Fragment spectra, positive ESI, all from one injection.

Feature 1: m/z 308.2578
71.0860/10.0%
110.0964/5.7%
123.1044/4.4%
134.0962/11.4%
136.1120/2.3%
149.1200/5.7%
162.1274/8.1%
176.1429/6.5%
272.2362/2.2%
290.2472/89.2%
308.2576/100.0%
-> C19H34NO2+; most likely C19H33NO2 as [M+H]+. No structure assigned. Elutes at 3.9 min.
Structure candidates for C19H33NO2 [M+H]+, most likely first: Pumiliotoxin A, CCC(O)C(C)=CCC(C)C=C1CN2CCCC2C(C)(O)C1: 43%; CCCC(C)C(=O)CC(C)C=C1CN2CCCC2C(C)(O)C1: 26%; other: 31%

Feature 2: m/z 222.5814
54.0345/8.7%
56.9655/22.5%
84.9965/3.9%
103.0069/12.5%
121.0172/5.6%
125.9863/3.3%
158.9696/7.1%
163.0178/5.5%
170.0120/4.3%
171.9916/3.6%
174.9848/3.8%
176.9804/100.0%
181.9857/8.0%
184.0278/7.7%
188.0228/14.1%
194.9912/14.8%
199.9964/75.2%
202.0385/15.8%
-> Not annotated. Elutes at 4.6 min.

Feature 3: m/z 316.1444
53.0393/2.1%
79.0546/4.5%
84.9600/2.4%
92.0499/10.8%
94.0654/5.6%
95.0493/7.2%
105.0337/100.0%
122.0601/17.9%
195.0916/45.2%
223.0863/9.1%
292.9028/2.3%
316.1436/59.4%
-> Assigned ions: 223.0863 C14H11N2O+, 195.0916 C13H11N2+, 122.0601 C7H8NO+, 105.0337 C7H5O+, 95.0493 C6H7O+, 92.0499 C6H6N+. C20H18N3O+; most likely C20H17N3O as [M+H]+. No structure assigned. Class: Benzene and substituted derivatives. Elutes at 4.9 min.
Structure candidates for C20H17N3O [M+H]+, most likely first: N-(N,N'-diphenylcarbamimidoyl)benzamide, O=C(NC(=Nc1ccccc1)Nc1ccccc1)c1ccccc1: 48%; other: 52%

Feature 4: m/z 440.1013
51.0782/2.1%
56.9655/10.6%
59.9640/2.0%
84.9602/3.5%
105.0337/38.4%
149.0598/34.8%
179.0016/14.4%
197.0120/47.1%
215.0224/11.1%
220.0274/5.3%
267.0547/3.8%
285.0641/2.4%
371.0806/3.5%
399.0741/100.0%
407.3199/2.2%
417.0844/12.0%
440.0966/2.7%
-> Assigned ions: 399.0741 C17H19O9S+, 197.0120 C5H9O6S+. Level 4: C19H22NO9S+. Elutes at 5.9 min.

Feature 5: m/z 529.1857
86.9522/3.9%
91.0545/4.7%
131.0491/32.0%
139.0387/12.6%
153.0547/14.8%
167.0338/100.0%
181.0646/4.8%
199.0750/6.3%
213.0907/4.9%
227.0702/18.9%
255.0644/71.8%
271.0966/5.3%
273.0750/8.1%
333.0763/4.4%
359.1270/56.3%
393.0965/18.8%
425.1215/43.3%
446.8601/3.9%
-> Peaks explained: 359.1270 C23H19O4+, 167.0338 C8H7O4+, 131.0491 C9H7O+. C31H29O8+; most likely C31H28O8 as [M+H]+. No structure assigned. Elutes at 6.0 min.

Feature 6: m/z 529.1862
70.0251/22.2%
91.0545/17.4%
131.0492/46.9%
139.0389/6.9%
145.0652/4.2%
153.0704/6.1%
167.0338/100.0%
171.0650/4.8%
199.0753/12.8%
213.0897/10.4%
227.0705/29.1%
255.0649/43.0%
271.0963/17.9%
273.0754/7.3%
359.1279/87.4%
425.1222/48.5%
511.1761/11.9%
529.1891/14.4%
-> Fragments: 359.1279 C23H19O4+, 167.0338 C8H7O4+. C31H29O8+; most likely C31H28O8 as [M+H]+. No structure assigned. Elutes at 6.5 min.

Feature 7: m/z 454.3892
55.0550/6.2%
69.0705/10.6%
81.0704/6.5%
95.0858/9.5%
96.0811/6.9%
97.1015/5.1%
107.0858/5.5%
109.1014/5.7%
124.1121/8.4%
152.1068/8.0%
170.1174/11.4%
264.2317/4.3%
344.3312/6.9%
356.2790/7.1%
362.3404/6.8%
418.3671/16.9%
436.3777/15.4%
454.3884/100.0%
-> Fragments: 436.3777 C27H50NO3+, 418.3671 C27H48NO2+, 170.1174 C9H16NO2+. Ion formula C27H52NO4+; adduct and structure open. Elutes at 6.6 min.

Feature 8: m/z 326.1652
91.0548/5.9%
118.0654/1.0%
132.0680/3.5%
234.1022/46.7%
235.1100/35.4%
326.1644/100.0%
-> Tentative composition C22H20N3+. Elutes at 6.7 min.

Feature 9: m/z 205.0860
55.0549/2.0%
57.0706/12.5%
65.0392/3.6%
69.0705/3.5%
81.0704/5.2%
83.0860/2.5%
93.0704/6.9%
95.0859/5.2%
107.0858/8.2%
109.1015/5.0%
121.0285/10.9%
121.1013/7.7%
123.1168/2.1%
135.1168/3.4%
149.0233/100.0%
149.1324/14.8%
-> Main product ions: 149.0233 C8H5O3+, 121.1013 C9H13+, 121.0285 C7H5O2+, 107.0858 C8H11+, 93.0704 C7H9+, 57.0706 C4H9+. Ion formula C12H13O3+; adduct and structure open. Class: Benzene and substituted derivatives. Elutes at 6.8 min.

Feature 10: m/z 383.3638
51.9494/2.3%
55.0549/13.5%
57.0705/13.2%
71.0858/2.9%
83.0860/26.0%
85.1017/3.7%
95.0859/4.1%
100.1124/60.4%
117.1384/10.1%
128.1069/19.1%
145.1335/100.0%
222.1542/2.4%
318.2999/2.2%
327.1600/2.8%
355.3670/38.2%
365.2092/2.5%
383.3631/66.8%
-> Peaks explained: 145.1335 C7H17N2O+, 128.1069 C7H14NO+, 100.1124 C6H14N+, 83.0860 C6H11+. C23H47N2O2+; most likely C23H46N2O2 as [M+H]+. No structure assigned. Elutes at 7.7 min.

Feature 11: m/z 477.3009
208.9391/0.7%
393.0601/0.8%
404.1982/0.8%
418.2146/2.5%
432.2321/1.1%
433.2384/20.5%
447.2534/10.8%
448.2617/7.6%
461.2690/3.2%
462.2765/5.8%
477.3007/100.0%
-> Peaks explained: 447.2534 C30H31N4+, 433.2384 C29H29N4+. C32H37N4+; most likely C32H36N4 as [M+H]+. No structure assigned. Elutes at 9.2 min.
Structure candidates for C32H36N4 [M+H]+, most likely first: CCC1=C(C)c2cc3[nH]c(cc4[nH]c(cc5nc6c(c1n2)CCC6=C5C)c(CC)c4C)c(CC)c3C: 12%; 2,7,12,18-tetraethyl-3,8,13,17-tetramethylporphyrin, CCC1=C(C)C2=NC1=CC1=NC(=CC3=NC(=CC4=NC(=C2)C(C)=C4CC)C(CC)=C3C)C(CC)=C1C: 10%; 2,7,12,17-tetraethyl-3,8,13,18-tetramethylporphyrin, CCC1=C(C)C2=CC3=NC(=CC4=NC(=CC5=NC(=CC1=N2)C(C)=C5CC)C(C)=C4CC)C(C)=C3CC: 4%; CCC1=C(C)c2cc3nc(cc4[nH]c(c(CC)c4C)c4c5[nH]c(cc1n2)c(C)c5CCC4)C(C)=C3C: 3%; other: 71%

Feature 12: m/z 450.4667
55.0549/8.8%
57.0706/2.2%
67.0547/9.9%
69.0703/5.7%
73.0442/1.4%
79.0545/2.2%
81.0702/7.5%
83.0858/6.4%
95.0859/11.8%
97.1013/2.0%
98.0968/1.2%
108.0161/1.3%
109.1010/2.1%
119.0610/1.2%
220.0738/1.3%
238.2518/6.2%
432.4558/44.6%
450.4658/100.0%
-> Peaks explained: 432.4558 C30H58N+, 95.0859 C7H11+, 67.0547 C5H7+. Ion formula C30H60NO+; adduct and structure open. Elutes at 9.5 min.

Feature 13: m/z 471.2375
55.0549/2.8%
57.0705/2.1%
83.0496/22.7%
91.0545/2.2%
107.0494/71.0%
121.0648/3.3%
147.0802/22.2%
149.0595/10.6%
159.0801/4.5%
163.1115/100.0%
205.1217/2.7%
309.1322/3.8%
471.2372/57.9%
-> Main product ions: 163.1115 C11H15O+, 159.0801 C11H11O+, 149.0595 C9H9O2+, 147.0802 C10H11O+, 107.0494 C7H7O+, 83.0496 C5H7O+. Ion formula C27H35O7+; adduct and structure open. Elutes at 9.5 min.

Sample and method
Instrument: Q Exactive Plus
Preparation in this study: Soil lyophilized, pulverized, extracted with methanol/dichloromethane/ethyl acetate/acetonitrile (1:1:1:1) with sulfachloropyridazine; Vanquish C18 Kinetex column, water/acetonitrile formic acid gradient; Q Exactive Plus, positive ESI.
Setting: city: Ladera Ranch
Material: backyard soil
Extract: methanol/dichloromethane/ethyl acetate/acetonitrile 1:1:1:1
State: CA
Method: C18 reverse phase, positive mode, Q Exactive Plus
Data set: Universtiy of Oklahoma USA soils 2019
Tags: soil, citizen science
MassIVE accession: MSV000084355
